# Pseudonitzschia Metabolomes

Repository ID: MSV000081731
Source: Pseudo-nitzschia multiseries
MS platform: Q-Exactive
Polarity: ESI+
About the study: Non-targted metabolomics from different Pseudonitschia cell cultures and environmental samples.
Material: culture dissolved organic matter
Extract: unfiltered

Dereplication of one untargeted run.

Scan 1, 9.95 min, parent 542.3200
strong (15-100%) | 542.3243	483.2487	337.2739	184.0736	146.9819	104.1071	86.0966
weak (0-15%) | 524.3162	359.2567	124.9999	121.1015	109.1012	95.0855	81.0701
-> Ion C26H50NNaO7P+, likely [M+Na]+ of C26H50NO7P; structure open. Likely class: Glycerophospholipids. Estimated probability 0.97.

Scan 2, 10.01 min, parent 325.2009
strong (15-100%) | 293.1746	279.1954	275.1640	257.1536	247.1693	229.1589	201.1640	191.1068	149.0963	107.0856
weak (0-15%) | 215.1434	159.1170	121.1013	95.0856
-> Fragment formulas: 279.1954 C17H27O3+, 275.1640 C17H23O3+, 247.1693 C16H23O2+, 229.1589 C16H21O+, 191.1068 C12H15O2+, 149.0963 C10H13O+. The ion is C18H29O5+. Estimated probability 1.00.

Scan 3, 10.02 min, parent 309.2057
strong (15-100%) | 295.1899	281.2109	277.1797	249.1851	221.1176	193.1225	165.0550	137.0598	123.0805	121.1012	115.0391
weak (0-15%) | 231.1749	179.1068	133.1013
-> Fragment formulas: 277.1797 C17H25O3+, 193.1225 C12H17O2+, 137.0598 C8H9O2+. The ion is C18H29O4+. Estimated probability 1.00.

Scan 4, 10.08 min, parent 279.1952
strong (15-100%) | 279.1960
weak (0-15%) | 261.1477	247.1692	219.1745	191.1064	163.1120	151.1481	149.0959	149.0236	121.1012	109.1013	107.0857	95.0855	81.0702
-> Fragment formulas: 219.1745 C15H23O+, 109.1013 C8H13+, 107.0857 C8H11+, 95.0855 C7H11+. The ion is C17H27O3+. Estimated probability 0.98.

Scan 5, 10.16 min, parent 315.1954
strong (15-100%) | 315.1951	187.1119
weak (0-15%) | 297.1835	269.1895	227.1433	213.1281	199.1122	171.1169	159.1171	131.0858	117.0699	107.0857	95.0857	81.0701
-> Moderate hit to 1,4a-dimethyl-9-oxo-7-propan-2-yl-3,4,10,10a-tetrahydro-2H-phenanthrene-1-carboxylic acid, CC(C)c1ccc2c(c1)C(=O)CC1C(C)(C(=O)O)CCCC21C; C20H26O3 as [M+H]+. The formula is firmer than the structure. Compound class: Prenol lipids.

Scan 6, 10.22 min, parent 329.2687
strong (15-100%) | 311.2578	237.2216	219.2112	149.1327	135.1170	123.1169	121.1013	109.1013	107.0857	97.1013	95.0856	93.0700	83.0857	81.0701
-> The ion is C19H37O4+. Likely class: Glycerolipids. Estimated probability 1.00.

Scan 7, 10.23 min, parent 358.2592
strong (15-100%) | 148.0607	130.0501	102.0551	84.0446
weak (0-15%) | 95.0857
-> [M+H]+ of C19H35NO5; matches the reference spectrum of CCCCCCCCCCCCCC(=O)NC(CCC(=O)O)C(=O)O. Chain, branch and double-bond positions are not determined.

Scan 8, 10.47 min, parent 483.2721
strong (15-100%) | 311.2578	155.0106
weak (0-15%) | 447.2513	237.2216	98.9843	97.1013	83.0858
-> Fragments: 311.2578 C19H35O3+, 155.0106 C3H8O5P+. Ion C22H44O9P+, likely [M+H]+ of C22H43O9P; structure open. Likely class: Glycerophospholipids. Estimated probability 0.99.

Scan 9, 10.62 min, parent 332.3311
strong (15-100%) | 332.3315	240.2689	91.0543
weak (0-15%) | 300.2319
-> [M]+ of C23H42N: Benzyl-dimethyl-tetradecylammonium, CCCCCCCCCCCCCC[N+](C)(C)Cc1ccccc1, or an isomer much like it. Likely class: Benzene and substituted derivatives. Estimated probability 0.98.
Possible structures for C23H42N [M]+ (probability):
Benzyl-dimethyl-tetradecylammonium, CCCCCCCCCCCCCC[N+](C)(C)Cc1ccccc1: 0.98
none of these: 0.02

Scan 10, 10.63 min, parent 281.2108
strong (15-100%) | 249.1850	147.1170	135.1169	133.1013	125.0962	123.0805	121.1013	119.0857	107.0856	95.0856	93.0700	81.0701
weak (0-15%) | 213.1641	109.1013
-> Peaks explained: 249.1850 C16H25O2+, 133.1013 C10H13+, 123.0805 C8H11O+, 95.0856 C7H11+. The ion is C17H29O3+. Likely class: Fatty Acyls. Estimated probability 1.00.

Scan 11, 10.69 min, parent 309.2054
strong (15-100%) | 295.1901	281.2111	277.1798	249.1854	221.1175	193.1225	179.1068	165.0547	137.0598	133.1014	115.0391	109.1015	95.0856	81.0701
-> Main product ions: 281.2111 C17H29O3+, 277.1798 C17H25O3+, 221.1175 C13H17O3+, 193.1225 C12H17O2+, 137.0598 C8H9O2+, 115.0391 C5H7O3+. The ion is C18H29O4+. Estimated probability 1.00.

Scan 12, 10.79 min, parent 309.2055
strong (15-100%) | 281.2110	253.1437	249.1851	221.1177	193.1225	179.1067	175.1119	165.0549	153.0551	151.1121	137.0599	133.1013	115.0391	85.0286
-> The ion is C18H29O4+. Estimated probability 1.00.

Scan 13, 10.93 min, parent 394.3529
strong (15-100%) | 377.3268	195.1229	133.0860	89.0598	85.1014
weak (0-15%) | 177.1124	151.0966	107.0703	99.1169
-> Fragments: 377.3268 C21H45O5+, 195.1229 C8H19O5+, 151.0966 C6H15O4+, 85.1014 C6H13+. Ion C21H48NO5+, likely [M+NH4]+ of C21H44O5; structure open. Likely class: Organooxygen compounds. Estimated probability 0.95.
Possible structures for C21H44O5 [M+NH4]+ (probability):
2-[2-[2-(2-tridecoxyethoxy)ethoxy]ethoxy]ethanol, CCCCCCCCCCCCCOCCOCCOCCOCCO: 0.13
2-[2-[2-(2-tridecan-7-yloxyethoxy)ethoxy]ethoxy]ethanol, CCCCCCC(CCCCCC)OCCOCCOCCOCCO: 0.06
CCCCCCCCCCCC(C)OCCOCCOCCOCCO (in silico): 0.04
none of these: 0.77

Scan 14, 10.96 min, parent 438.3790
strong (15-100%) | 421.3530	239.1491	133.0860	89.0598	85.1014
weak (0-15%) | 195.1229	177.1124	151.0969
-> Ion C23H52NO6+, likely [M+NH4]+ of C23H48O6; structure open. Likely class: Organooxygen compounds. Estimated probability 0.99.
Possible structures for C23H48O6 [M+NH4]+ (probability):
2-[2-[2-[2-(2-tridecoxyethoxy)ethoxy]ethoxy]ethoxy]ethanol, CCCCCCCCCCCCCOCCOCCOCCOCCOCCO: 0.30
none of these: 0.70

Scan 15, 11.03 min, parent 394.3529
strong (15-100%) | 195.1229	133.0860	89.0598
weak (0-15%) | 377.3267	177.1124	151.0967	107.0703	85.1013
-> Ion C21H48NO5+, likely [M+NH4]+ of C21H44O5; structure open. Likely class: Organooxygen compounds. Estimated probability 0.98.
Possible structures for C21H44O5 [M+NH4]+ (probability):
2-[2-[2-(2-tridecoxyethoxy)ethoxy]ethoxy]ethanol, CCCCCCCCCCCCCOCCOCCOCCOCCO: 0.13
2-[2-[2-(2-tridecan-7-yloxyethoxy)ethoxy]ethoxy]ethanol, CCCCCCC(CCCCCC)OCCOCCOCCOCCO: 0.06
CCCCCCCCCCCC(C)OCCOCCOCCOCCO (in silico): 0.04
none of these: 0.77

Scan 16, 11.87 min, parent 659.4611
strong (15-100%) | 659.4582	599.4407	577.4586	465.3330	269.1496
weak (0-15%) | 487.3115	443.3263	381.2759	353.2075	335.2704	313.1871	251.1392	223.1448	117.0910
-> Main product ions: 577.4586 C34H61N2O5+, 353.2075 C18H29N2O5+, 269.1496 C13H21N2O4+, 251.1392 C13H19N2O3+, 223.1448 C12H19N2O2+, 117.0910 C6H13O2+. Ion C36H64N2NaO7+, likely [M+Na]+ of C36H64N2O7; structure open. Estimated probability 0.94.

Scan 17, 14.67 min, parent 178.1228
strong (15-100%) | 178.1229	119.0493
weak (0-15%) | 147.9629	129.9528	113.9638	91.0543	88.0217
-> Peaks explained: 119.0493 C8H7O+, 91.0543 C7H7+. The ion is C11H16NO+. Estimated probability 1.00.
Possible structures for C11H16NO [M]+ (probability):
[(E)-2-(4-hydroxyphenyl)ethenyl]-trimethylazanium, C[N+](C)(C)C=Cc1ccc(O)cc1: 0.12
trimethyl(phenacyl)azanium, C[N+](C)(C)CC(=O)c1ccccc1: 0.10
trimethyl-(4-methylbenzoyl)azanium, Cc1ccc(C(=O)[N+](C)(C)C)cc1: 0.06
(2-formylphenyl)methyl-trimethylazanium, C[N+](C)(C)Cc1ccccc1C=O: 0.05
none of these: 0.67
